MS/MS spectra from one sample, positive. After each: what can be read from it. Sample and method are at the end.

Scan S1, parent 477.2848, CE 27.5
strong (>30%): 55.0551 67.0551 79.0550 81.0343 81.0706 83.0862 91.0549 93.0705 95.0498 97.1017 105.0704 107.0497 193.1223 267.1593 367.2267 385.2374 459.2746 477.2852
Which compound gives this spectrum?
The ion is C27H41O7+. Confidence 0.95.
Peaks:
  477.2852: C27H41O7+ (precursor)
  459.2746: C27H39O6+ loss of H2O
  385.2374: C24H33O4+ loss of C3H8O3
  367.2267: C24H31O3+ loss of C3H10O4
  267.1593: C15H23O4+
  193.1223: C12H17O2+
  107.0497: C7H7O+
  105.0704: C8H9+
  97.1017: C7H13+
  95.0498: C6H7O+
  93.0705: C7H9+
  91.0549: C7H7+
  83.0862: C6H11+
  81.0706: C6H9+
  81.0343: C5H5O+
  79.0550: C6H7+
  67.0551: C5H7+
  55.0551: C4H7+

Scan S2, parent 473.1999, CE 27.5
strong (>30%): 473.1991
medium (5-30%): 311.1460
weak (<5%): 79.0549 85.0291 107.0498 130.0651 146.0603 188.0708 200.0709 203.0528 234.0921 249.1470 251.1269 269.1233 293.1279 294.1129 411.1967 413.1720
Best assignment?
No confident match or formula.

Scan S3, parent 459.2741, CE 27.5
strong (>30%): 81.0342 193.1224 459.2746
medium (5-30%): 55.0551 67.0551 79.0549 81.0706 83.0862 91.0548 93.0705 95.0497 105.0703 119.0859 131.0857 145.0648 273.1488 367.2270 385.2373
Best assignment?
The ion is C27H39O6+. Confidence 0.96.
Peaks:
  459.2746: C27H39O6+ (precursor)
  385.2373: C24H33O4+ loss of C3H6O2
  367.2270: C24H31O3+ loss of C3H8O3
  273.1488: C17H21O3+ loss of C10H18O3
  193.1224: C12H17O2+
  145.0648: C10H9O+
  131.0857: C10H11+
  119.0859: C9H11+
  105.0703: C8H9+
  95.0497: C6H7O+
  93.0705: C7H9+
  91.0548: C7H7+
  83.0862: C6H11+
  81.0706: C6H9+
  81.0342: C5H5O+
  79.0549: C6H7+
  67.0551: C5H7+
  55.0551: C4H7+

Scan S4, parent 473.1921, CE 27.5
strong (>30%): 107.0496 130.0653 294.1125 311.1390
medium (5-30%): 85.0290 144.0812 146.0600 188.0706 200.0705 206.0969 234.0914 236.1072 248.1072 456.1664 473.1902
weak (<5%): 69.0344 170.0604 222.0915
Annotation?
C24H29N2O8+; most likely C24H28N2O8 as [M+H]+. No structure assigned. Confidence 0.99.
Peaks:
  473.1902: C24H29N2O8+ (precursor)
  456.1664: C24H26NO8+ loss of NH3
  311.1390: C18H19N2O3+ loss of C6H10O5
  294.1125: C18H16NO3+ loss of C6H13NO5
  248.1072: C17H14NO+
  236.1072: C16H14NO+
  234.0914: C16H12NO+
  222.0915: C15H12NO+
  206.0969: C15H12N+
  200.0705: C12H10NO2+
  188.0706: C11H10NO2+
  170.0604: C11H8NO+
  146.0600: C9H8NO+
  144.0812: C10H10N+
  130.0653: C9H8N+
  107.0496: C7H7O+
  85.0290: C4H5O2+
  69.0344: C4H5O+

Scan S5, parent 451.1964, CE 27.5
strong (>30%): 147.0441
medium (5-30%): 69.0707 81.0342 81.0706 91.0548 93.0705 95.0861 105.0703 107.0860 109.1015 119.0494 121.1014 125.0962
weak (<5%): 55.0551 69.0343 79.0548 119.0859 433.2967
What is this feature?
The ion is C23H31O9+. Confidence 0.99.
Peaks:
  147.0441: C9H7O2+
  125.0962: C8H13O+
  121.1014: C9H13+
  119.0859: C9H11+
  119.0494: C8H7O+
  109.1015: C8H13+
  107.0860: C8H11+
  105.0703: C8H9+
  95.0861: C7H11+
  93.0705: C7H9+
  91.0548: C7H7+
  81.0706: C6H9+
  81.0342: C5H5O+
  69.0707: C5H9+
  69.0343: C4H5O+

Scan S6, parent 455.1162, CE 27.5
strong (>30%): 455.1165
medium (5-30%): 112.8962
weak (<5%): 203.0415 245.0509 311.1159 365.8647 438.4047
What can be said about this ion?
No confident match or formula.

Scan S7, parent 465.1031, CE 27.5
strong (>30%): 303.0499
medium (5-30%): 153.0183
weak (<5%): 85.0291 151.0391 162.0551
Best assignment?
Formula C21H20O12, ion [M+H]+. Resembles Hyperoside (O=c1c(OC2OC(CO)C(O)C(O)C2O)c(-c2ccc(O)c(O)c2)oc2cc(O)cc(O)c12) but not peak for peak; possibly an isomer. The isomer Isoquercitroside (O=c1c(OC2OC(C(O)CO)C(O)C2O)c(-c2ccc(O)c(O)c2)oc2cc(O)cc(O)c12) fits about as well. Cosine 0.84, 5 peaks.
Peaks:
  303.0499: C15H11O7+ loss of C6H10O5
  153.0183: C7H5O4+
  85.0291: C4H5O2+

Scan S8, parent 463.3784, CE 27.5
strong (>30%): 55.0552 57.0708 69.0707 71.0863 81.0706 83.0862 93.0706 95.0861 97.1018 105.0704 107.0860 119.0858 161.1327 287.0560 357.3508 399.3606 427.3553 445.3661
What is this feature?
The ion is C29H51O4+. Confidence 1.00.
Structure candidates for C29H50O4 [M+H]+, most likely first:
  Alpha-Tocospiro A, CC(=O)C1(O)C(C)=C(C)C(=O)C12CCC(C)(CCCC(C)CCCC(C)CCCC(C)C)O2, p=11%
  CC1=C2CCC(C)(CCCC(C)CCCC(C)CCCC(C)C)OC23OC3(C)C(C)(O)C1=O, p=7%
  CC1=C(CCC(C)(O)CCCC(C)CCCC(C)CCCC(C)C)C(=O)C2(C)OC2(C)C1=O, p=4%
  CC1=C(C)C(=O)C2(CCC(C)(O)CCCC(C)CCCC(C)CCCC(C)C)OC2(C)C1=O, p=4%
  not listed, p=74%
Peaks:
  357.3508: C26H45+ loss of C3H6O4
  161.1327: C12H17+
  119.0858: C9H11+
  107.0860: C8H11+
  105.0704: C8H9+
  97.1018: C7H13+
  95.0861: C7H11+
  93.0706: C7H9+
  83.0862: C6H11+
  81.0706: C6H9+
  71.0863: C5H11+
  69.0707: C5H9+
  57.0708: C4H9+
  55.0552: C4H7+

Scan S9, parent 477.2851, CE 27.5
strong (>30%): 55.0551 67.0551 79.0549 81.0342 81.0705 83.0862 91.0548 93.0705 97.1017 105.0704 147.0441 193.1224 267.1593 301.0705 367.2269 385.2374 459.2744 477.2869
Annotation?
The ion is C27H41O7+. Confidence 0.95.
Peaks:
  477.2869: C27H41O7+ (precursor)
  459.2744: C27H39O6+ loss of H2O
  385.2374: C24H33O4+ loss of C3H8O3
  367.2269: C24H31O3+ loss of C3H10O4
  267.1593: C15H23O4+
  193.1224: C12H17O2+
  147.0441: C9H7O2+
  105.0704: C8H9+
  97.1017: C7H13+
  93.0705: C7H9+
  91.0548: C7H7+
  83.0862: C6H11+
  81.0705: C6H9+
  81.0342: C5H5O+
  79.0549: C6H7+
  67.0551: C5H7+
  55.0551: C4H7+

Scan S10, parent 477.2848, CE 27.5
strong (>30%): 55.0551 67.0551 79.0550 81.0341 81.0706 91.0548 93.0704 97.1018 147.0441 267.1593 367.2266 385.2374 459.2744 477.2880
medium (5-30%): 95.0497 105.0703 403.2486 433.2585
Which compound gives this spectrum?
The ion is C27H41O7+. Confidence 0.95.
Peaks:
  477.2880: C27H41O7+ (precursor)
  459.2744: C27H39O6+ loss of H2O
  433.2585: C25H37O6+ loss of C2H4O
  403.2486: C24H35O5+ loss of C3H6O2
  385.2374: C24H33O4+ loss of C3H8O3
  367.2266: C24H31O3+ loss of C3H10O4
  267.1593: C15H23O4+
  147.0441: C9H7O2+
  105.0703: C8H9+
  97.1018: C7H13+
  95.0497: C6H7O+
  93.0704: C7H9+
  91.0548: C7H7+
  81.0706: C6H9+
  81.0341: C5H5O+
  79.0550: C6H7+
  67.0551: C5H7+
  55.0551: C4H7+

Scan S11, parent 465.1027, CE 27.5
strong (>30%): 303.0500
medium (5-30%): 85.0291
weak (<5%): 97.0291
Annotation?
Neutral formula C21H20O12 ([M+H]+); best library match Hyperoside, SMILES O=c1c(OC2OC(CO)C(O)C(O)C2O)c(-c2ccc(O)c(O)c2)oc2cc(O)cc(O)c12. The spectrum does not separate it from Isoquercitroside (O=c1c(OC2OC(C(O)CO)C(O)C2O)c(-c2ccc(O)c(O)c2)oc2cc(O)cc(O)c12).
Peaks:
  303.0500: C15H11O7+ loss of C6H10O5
  97.0291: C5H5O2+
  85.0291: C4H5O2+

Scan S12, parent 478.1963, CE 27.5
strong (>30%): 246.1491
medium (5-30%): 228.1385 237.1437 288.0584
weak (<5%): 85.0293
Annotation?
No annotation.

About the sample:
Species named by the depositors: Salix chienii
Mass spectrometer: Q Exactive
Title: Reference metabolome of Salix chienii, several tissues, redundant spectra removed
